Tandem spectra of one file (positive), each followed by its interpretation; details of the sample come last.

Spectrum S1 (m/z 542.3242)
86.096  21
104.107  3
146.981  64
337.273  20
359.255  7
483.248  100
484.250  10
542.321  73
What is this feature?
Likely formula C26H50NO7P ([M+Na]+, ion C26H50NNaO7P+). Estimated probability 0.96.
Peak assignments: m/z 542.321 C26H50NNaO7P+ precursor; m/z 483.248 C23H41NaO7P+ loss of C3H9N; m/z 359.255 C21H36NaO3+; m/z 337.273 C21H37O3+; m/z 146.981 C2H5NaO4P+; m/z 86.096 C5H12N+

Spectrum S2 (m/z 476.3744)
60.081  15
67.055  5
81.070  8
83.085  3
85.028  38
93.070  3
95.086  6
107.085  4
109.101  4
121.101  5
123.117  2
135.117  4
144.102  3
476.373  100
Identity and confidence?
Level 3: CAR 22:4 | C29H49NO4 | [M+H]+.
Peak assignments: m/z 476.373 C29H50NO4+ precursor; m/z 144.102 C7H14NO2+; m/z 135.117 C10H15+; m/z 123.117 C9H15+; m/z 121.101 C9H13+; m/z 109.101 C8H13+; m/z 107.085 C8H11+; m/z 95.086 C7H11+; m/z 93.070 C7H9+; m/z 85.028 C4H5O2+; m/z 83.085 C6H11+; m/z 81.070 C6H9+; m/z 67.055 C5H7+; m/z 60.081 C3H10N+

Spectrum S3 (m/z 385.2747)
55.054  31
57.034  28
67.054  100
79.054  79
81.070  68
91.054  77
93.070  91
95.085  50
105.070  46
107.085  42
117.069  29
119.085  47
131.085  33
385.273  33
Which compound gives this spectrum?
Ion formula C25H37O3+; adduct and structure open. Estimated probability 0.99.
Peak assignments: m/z 385.273 C25H37O3+ precursor; m/z 131.085 C10H11+; m/z 119.085 C9H11+; m/z 117.069 C9H9+; m/z 107.085 C8H11+; m/z 105.070 C8H9+; m/z 95.085 C7H11+; m/z 93.070 C7H9+; m/z 91.054 C7H7+; m/z 81.070 C6H9+; m/z 79.054 C6H7+; m/z 67.054 C5H7+; m/z 57.034 C3H5O+; m/z 55.054 C4H7+

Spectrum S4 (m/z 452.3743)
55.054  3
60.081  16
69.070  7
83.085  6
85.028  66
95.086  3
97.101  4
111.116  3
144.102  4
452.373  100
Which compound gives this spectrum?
acylcarnitine; CAR 20:2; C27H49NO4; [M+H]+.
Peak assignments: m/z 452.373 C27H50NO4+ precursor; m/z 144.102 C7H14NO2+; m/z 97.101 C7H13+; m/z 95.086 C7H11+; m/z 85.028 C4H5O2+; m/z 83.085 C6H11+; m/z 69.070 C5H9+; m/z 60.081 C3H10N+

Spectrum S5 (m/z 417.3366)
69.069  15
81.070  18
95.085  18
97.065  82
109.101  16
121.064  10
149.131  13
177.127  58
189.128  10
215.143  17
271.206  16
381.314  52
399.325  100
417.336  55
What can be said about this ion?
Likely formula C27H44O3 ([M+H]+, ion C27H45O3+). Class: Steroids and steroid derivatives. Estimated probability 0.80.
Ranked candidates for C27H44O3 [M+H]+: 7alpha,26-dihydroxycholest-4-en-3-one, CC(CO)CCCC(C)C1CCC2C3C(O)CC4=CC(=O)CCC4(C)C3CCC12C 0.25; 7alpha,25-dihydroxy-4-cholesten-3-one, CC(CCCC(C)(C)O)C1CCC2C3C(O)CC4=CC(=O)CCC4(C)C3CCC12C 0.05; CC12CCC(=O)C=C1CC(CCCCCCCO)C1C2CCC2(C)C1CCC2(C)O 0.04; 7alpha,24-dihydroxycholest-4-en-3-one, CC(C)C(O)CCC(C)C1CCC2C3C(O)CC4=CC(=O)CCC4(C)C3CCC12C 0.03; other 0.63
Peak assignments: m/z 417.336 C27H45O3+ precursor; m/z 399.325 C27H43O2+ loss of H2O; m/z 381.314 C27H41O+ loss of 2 H2O; m/z 271.206 C19H27O+; m/z 215.143 C15H19O+; m/z 177.127 C12H17O+; m/z 121.064 C8H9O+; m/z 109.101 C8H13+; m/z 97.065 C6H9O+; m/z 95.085 C7H11+; m/z 81.070 C6H9+; m/z 69.069 C5H9+

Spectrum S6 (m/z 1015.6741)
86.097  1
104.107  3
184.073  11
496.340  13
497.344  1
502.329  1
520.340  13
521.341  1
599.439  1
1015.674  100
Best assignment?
Unassigned.

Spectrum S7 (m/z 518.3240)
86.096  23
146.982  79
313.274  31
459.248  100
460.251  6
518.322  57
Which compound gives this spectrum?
Ion formula C24H50NNaO7P+; adduct and structure open. Class: Glycerophospholipids. Estimated probability 1.00.
Peak assignments: m/z 518.322 C24H50NNaO7P+ precursor; m/z 459.248 C21H41NaO7P+ loss of C3H9N; m/z 313.274 C19H37O3+; m/z 146.982 C2H5NaO4P+; m/z 86.096 C5H12N+

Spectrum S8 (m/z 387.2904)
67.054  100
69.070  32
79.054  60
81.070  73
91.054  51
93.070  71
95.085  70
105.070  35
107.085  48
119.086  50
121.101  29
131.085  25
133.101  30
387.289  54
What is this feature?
Ion formula C25H39O3+; adduct and structure open. Estimated probability 1.00.
Peak assignments: m/z 387.289 C25H39O3+ precursor; m/z 133.101 C10H13+; m/z 131.085 C10H11+; m/z 121.101 C9H13+; m/z 119.086 C9H11+; m/z 107.085 C8H11+; m/z 105.070 C8H9+; m/z 95.085 C7H11+; m/z 93.070 C7H9+; m/z 91.054 C7H7+; m/z 81.070 C6H9+; m/z 79.054 C6H7+; m/z 69.070 C5H9+; m/z 67.054 C5H7+

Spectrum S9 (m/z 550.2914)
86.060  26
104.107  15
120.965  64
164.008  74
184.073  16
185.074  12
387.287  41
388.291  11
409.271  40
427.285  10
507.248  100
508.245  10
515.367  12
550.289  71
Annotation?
Ion formula C27H46NNaO7P+; adduct and structure open. Class: Glycerophospholipids. Estimated probability 0.96.
Peak assignments: m/z 550.289 C27H46NNaO7P+ precursor; m/z 507.248 C25H41NaO7P+ loss of C2H5N; m/z 427.285 C23H42NO4P+•; m/z 164.008 C2H8NNaO4P+; m/z 104.107 C5H14NO+; m/z 86.060 C4H8NO+

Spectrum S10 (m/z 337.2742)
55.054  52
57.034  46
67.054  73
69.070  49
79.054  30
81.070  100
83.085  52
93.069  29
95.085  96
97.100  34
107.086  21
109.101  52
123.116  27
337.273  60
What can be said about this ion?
Ion formula C21H37O3+; adduct and structure open. Estimated probability 1.00.
Peak assignments: m/z 337.273 C21H37O3+ precursor; m/z 123.116 C9H15+; m/z 109.101 C8H13+; m/z 107.086 C8H11+; m/z 97.100 C7H13+; m/z 95.085 C7H11+; m/z 93.069 C7H9+; m/z 83.085 C6H11+; m/z 81.070 C6H9+; m/z 79.054 C6H7+; m/z 69.070 C5H9+; m/z 67.054 C5H7+; m/z 57.034 C3H5O+; m/z 55.054 C4H7+

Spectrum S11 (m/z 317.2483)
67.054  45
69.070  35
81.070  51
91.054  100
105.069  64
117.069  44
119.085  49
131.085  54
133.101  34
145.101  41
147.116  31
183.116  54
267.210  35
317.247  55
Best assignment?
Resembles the [M+H]+ spectrum of 6-pentadeca-1,3,6,9-tetraenyloxan-2-one (CCCCCC=CCC=CCC=CC=CC1CCCC(=O)O1, m/z 303.2319); the precursor differs by +CH2. So [M+H]+ of C21H32O2. Most simply one more CH2 (methylated form or homolog), position undetermined. The formula is firmer than the structure.
Peak assignments: m/z 317.247 C21H33O2+ precursor; m/z 267.210 C20H27+ loss of CH6O2; m/z 147.116 C11H15+; m/z 145.101 C11H13+; m/z 133.101 C10H13+; m/z 131.085 C10H11+; m/z 119.085 C9H11+; m/z 117.069 C9H9+; m/z 105.069 C8H9+; m/z 91.054 C7H7+; m/z 81.070 C6H9+; m/z 69.070 C5H9+; m/z 67.054 C5H7+

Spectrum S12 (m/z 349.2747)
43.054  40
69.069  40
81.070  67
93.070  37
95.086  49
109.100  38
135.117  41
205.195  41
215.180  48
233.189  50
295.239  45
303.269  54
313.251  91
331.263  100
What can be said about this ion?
Ion formula C22H37O3+; adduct and structure open. Estimated probability 1.00.
Ranked candidates for C22H38O4 [M+H-H2O]+: 7-[2-(3-hydroxydec-1-enyl)-5-oxocyclopentyl]heptanoic acid, CCCCCCCC(O)C=CC1CCC(=O)C1CCCCCCC(=O)O 0.12; CCCCCC(O)C=CC1CCC(=O)C1CCCCC(C)(C)CC(=O)O 0.08; other 0.80
Peak assignments: m/z 331.263 C22H35O2+ loss of H2O; m/z 313.251 C22H33O+ loss of 2 H2O; m/z 303.269 C21H35O+ loss of CH2O2; m/z 233.189 C16H25O+; m/z 215.180 C16H23+; m/z 205.195 C15H25+; m/z 135.117 C10H15+; m/z 109.100 C8H13+; m/z 95.086 C7H11+; m/z 93.070 C7H9+; m/z 81.070 C6H9+; m/z 69.069 C5H9+; m/z 43.054 C3H7+

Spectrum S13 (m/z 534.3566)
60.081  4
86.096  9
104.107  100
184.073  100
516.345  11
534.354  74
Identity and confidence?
lysophosphatidylcholine; LPC 19:2; C27H52NO7P; [M+H]+.
Peak assignments: m/z 534.354 C27H53NO7P+ precursor; m/z 516.345 C27H51NO6P+ loss of H2O; m/z 184.073 C5H15NO4P+; m/z 104.107 C5H14NO+; m/z 86.096 C5H12N+

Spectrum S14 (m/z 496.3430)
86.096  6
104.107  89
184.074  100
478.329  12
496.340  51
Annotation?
C24H50NO7P, seen as [M+H]+: LPC 16:0. The spectrum gives chain length, not branching or attachment site.
Peak assignments: m/z 496.340 C24H51NO7P+ precursor; m/z 478.329 C24H49NO6P+ loss of H2O; m/z 184.074 C5H15NO4P+; m/z 104.107 C5H14NO+; m/z 86.096 C5H12N+

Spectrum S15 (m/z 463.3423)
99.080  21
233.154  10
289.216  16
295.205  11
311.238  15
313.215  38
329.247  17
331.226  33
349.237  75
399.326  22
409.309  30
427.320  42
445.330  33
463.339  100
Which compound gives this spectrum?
Ion formula C28H47O5+; adduct and structure open. Estimated probability 0.97.
Peak assignments: m/z 463.339 C28H47O5+ precursor; m/z 445.330 C28H45O4+ loss of H2O; m/z 427.320 C28H43O3+ loss of 2 H2O; m/z 409.309 C28H41O2+ loss of 3 H2O; m/z 399.326 C27H43O2+ loss of CH2O2 + H2O; m/z 349.237 C21H33O4+; m/z 331.226 C21H31O3+; m/z 329.247 C22H33O2+; m/z 289.216 C19H29O2+; m/z 233.154 C15H21O2+; m/z 99.080 C6H11O+

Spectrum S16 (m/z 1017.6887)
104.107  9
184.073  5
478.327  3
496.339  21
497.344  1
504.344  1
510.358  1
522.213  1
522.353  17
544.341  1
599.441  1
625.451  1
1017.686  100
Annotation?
No confident match or formula.

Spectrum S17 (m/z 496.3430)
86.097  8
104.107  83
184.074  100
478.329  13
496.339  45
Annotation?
[M+H]+ of LPC 16:0, C24H50NO7P; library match, given at the level the spectrum supports. Possibly an in-source product of S16.
Peak assignments: m/z 496.339 C24H51NO7P+ precursor; m/z 478.329 C24H49NO6P+ loss of H2O; m/z 184.074 C5H15NO4P+; m/z 104.107 C5H14NO+; m/z 86.097 C5H12N+

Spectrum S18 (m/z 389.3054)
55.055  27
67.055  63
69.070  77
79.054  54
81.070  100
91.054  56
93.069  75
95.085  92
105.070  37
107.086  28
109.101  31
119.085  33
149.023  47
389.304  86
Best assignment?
Ion formula C25H41O3+; adduct and structure open. Estimated probability 1.00.
Peak assignments: m/z 389.304 C25H41O3+ precursor; m/z 149.023 C8H5O3+; m/z 119.085 C9H11+; m/z 109.101 C8H13+; m/z 107.086 C8H11+; m/z 105.070 C8H9+; m/z 95.085 C7H11+; m/z 93.069 C7H9+; m/z 91.054 C7H7+; m/z 81.070 C6H9+; m/z 79.054 C6H7+; m/z 69.070 C5H9+; m/z 67.055 C5H7+; m/z 55.055 C4H7+

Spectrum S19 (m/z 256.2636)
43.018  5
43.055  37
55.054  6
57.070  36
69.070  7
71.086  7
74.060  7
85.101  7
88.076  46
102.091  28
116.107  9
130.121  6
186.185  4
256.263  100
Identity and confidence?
[M+H]+ of C16H33NO. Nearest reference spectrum Palmitamide, CCCCCCCCCCCCCCCC(N)=O; the fit is partial, so an isomer is as likely. Chain isomers are possible.
Peak assignments: m/z 256.263 C16H34NO+ precursor; m/z 116.107 C6H14NO+; m/z 102.091 C5H12NO+; m/z 88.076 C4H10NO+; m/z 85.101 C6H13+; m/z 74.060 C3H8NO+; m/z 71.086 C5H11+; m/z 69.070 C5H9+; m/z 57.070 C4H9+; m/z 55.054 C4H7+

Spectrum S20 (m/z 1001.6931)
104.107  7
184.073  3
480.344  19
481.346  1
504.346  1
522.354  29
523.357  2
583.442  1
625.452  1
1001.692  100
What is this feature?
Not annotated.

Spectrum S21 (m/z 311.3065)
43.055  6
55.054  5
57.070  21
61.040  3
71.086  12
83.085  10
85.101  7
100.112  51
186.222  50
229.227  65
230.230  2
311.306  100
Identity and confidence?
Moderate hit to 1-cyclohexyl-3-dodecylurea, CCCCCCCCCCCCNC(=O)NC1CCCCC1; C19H38N2O as [M+H]+. The formula is firmer than the structure. Chain isomers are possible. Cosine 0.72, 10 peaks.
Peak assignments: m/z 311.306 C19H39N2O+ precursor; m/z 229.227 C13H29N2O+ loss of C6H10; m/z 186.222 C12H28N+; m/z 100.112 C6H14N+; m/z 85.101 C6H13+; m/z 83.085 C6H11+; m/z 71.086 C5H11+; m/z 57.070 C4H9+; m/z 55.054 C4H7+; m/z 43.055 C3H7+

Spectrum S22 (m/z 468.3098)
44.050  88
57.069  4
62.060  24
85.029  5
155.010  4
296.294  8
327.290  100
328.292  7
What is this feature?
[M+H]+ of LPE 17:0, C22H46NO7P (rule-based lipid annotation). Branching and the place of the chain on the backbone are not determined.
Peak assignments: m/z 327.290 C20H39O3+; m/z 296.294 C19H38NO+; m/z 155.010 C3H8O5P+; m/z 85.029 C4H5O2+; m/z 62.060 C2H8NO+; m/z 57.069 C4H9+; m/z 44.050 C2H6N+

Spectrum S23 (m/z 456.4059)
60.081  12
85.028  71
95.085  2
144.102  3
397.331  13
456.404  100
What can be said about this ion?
Level 3: CAR 20:0 | C27H53NO4 | [M+H]+.
Peak assignments: m/z 456.404 C27H54NO4+ precursor; m/z 397.331 C24H45O4+ loss of C3H9N; m/z 144.102 C7H14NO2+; m/z 85.028 C4H5O2+; m/z 60.081 C3H10N+

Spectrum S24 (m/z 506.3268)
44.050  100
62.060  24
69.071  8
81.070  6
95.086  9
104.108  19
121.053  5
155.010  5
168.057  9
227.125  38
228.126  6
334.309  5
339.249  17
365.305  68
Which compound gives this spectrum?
lysophosphatidylethanolamine; LPE 20:2; C25H48NO7P; [M+H]+. The chain is known only by its carbons and double bonds.
Peak assignments: m/z 365.305 C23H41O3+; m/z 334.309 C22H40NO+; m/z 155.010 C3H8O5P+; m/z 95.086 C7H11+; m/z 81.070 C6H9+; m/z 69.071 C5H9+; m/z 62.060 C2H8NO+; m/z 44.050 C2H6N+

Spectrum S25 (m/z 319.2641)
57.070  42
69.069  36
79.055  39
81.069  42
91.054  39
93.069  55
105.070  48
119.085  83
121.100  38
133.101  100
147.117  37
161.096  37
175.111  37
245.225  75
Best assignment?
Ion formula C21H35O2+; adduct and structure open. Estimated probability 0.99.
Peak assignments: m/z 245.225 C18H29+ loss of C3H6O2; m/z 175.111 C12H15O+; m/z 161.096 C11H13O+; m/z 147.117 C11H15+; m/z 133.101 C10H13+; m/z 119.085 C9H11+; m/z 105.070 C8H9+; m/z 93.069 C7H9+; m/z 91.054 C7H7+; m/z 81.069 C6H9+; m/z 79.055 C6H7+; m/z 69.069 C5H9+; m/z 57.070 C4H9+

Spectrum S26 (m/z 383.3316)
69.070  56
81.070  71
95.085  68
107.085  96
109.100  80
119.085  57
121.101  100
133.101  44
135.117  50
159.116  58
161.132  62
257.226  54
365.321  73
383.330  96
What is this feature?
Ion formula C27H43O+; adduct and structure open. Estimated probability 1.00.
Peak assignments: m/z 383.330 C27H43O+ precursor; m/z 365.321 C27H41+ loss of H2O; m/z 257.226 C19H29+; m/z 161.132 C12H17+; m/z 159.116 C12H15+; m/z 135.117 C10H15+; m/z 133.101 C10H13+; m/z 121.101 C9H13+; m/z 119.085 C9H11+; m/z 109.100 C8H13+; m/z 107.085 C8H11+; m/z 95.085 C7H11+; m/z 81.070 C6H9+; m/z 69.070 C5H9+

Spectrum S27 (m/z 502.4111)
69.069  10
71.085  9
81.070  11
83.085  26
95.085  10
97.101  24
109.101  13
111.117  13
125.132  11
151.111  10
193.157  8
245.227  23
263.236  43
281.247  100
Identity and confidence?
Likely formula C28H52O6 ([M+NH4]+, ion C28H56NO6+). Estimated probability 0.91.
Peak assignments: m/z 281.247 C18H33O2+; m/z 263.236 C18H31O+; m/z 245.227 C18H29+; m/z 151.111 C10H15O+; m/z 125.132 C9H17+; m/z 111.117 C8H15+; m/z 109.101 C8H13+; m/z 97.101 C7H13+; m/z 95.085 C7H11+; m/z 83.085 C6H11+; m/z 81.070 C6H9+; m/z 71.085 C5H11+; m/z 69.069 C5H9+

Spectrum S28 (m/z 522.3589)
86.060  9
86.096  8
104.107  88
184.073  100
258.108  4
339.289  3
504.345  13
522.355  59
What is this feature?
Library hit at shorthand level: LPC 18:1 | C26H52NO7P | [M+H]+.
Peak assignments: m/z 522.355 C26H53NO7P+ precursor; m/z 504.345 C26H51NO6P+ loss of H2O; m/z 339.289 C21H39O3+; m/z 184.073 C5H15NO4P+; m/z 104.107 C5H14NO+; m/z 86.096 C5H12N+

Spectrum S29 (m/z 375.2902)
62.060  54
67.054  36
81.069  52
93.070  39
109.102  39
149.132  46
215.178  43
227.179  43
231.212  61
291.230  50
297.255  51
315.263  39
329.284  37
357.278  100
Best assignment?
Ion formula C24H39O3+; adduct and structure open. Estimated probability 1.00.
Peak assignments: m/z 357.278 C24H37O2+ loss of H2O; m/z 329.284 C23H37O+ loss of CH2O2; m/z 227.179 C17H23+; m/z 215.178 C16H23+; m/z 149.132 C11H17+; m/z 109.102 C8H13+; m/z 93.070 C7H9+; m/z 81.069 C6H9+; m/z 67.054 C5H7+

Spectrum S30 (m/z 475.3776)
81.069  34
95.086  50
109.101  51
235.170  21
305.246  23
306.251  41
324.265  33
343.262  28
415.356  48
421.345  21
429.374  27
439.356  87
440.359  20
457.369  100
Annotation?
Best ion formula, uncertain: C30H51O4+. Another ion of the same compound would help confirm this. Estimated probability 0.65.
Peak assignments: m/z 457.369 C30H49O3+ loss of H2O; m/z 439.356 C30H47O2+ loss of 2 H2O; m/z 429.374 C29H49O2+ loss of CH2O2; m/z 421.345 C30H45O+ loss of 3 H2O; m/z 415.356 C28H47O2+ loss of C2H4O2; m/z 343.262 C23H35O2+; m/z 305.246 C20H33O2+; m/z 109.101 C8H13+; m/z 95.086 C7H11+; m/z 81.069 C6H9+

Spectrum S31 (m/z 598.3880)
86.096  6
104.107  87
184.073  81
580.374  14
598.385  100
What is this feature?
Lipid: LPC 24:5 (C32H56NO7P, [M+H]+).
Peak assignments: m/z 598.385 C32H57NO7P+ precursor; m/z 580.374 C32H55NO6P+ loss of H2O; m/z 184.073 C5H15NO4P+; m/z 104.107 C5H14NO+; m/z 86.096 C5H12N+

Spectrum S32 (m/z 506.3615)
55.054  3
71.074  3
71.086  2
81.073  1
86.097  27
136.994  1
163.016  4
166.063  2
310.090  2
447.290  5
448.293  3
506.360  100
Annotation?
Unknown.

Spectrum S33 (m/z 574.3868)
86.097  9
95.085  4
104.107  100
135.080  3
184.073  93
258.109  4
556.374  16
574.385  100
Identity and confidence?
LPC 22:3, C30H56NO7P, [M+H]+; lysophosphatidylcholine by its class-specific fragments.
Peak assignments: m/z 574.385 C30H57NO7P+ precursor; m/z 556.374 C30H55NO6P+ loss of H2O; m/z 258.109 C8H21NO6P+; m/z 184.073 C5H15NO4P+; m/z 104.107 C5H14NO+; m/z 95.085 C7H11+; m/z 86.097 C5H12N+

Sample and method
Organism: Homo sapiens
MS platform: 6545 Q-TOF LC/MS
Dose: 40 uL injection
Project: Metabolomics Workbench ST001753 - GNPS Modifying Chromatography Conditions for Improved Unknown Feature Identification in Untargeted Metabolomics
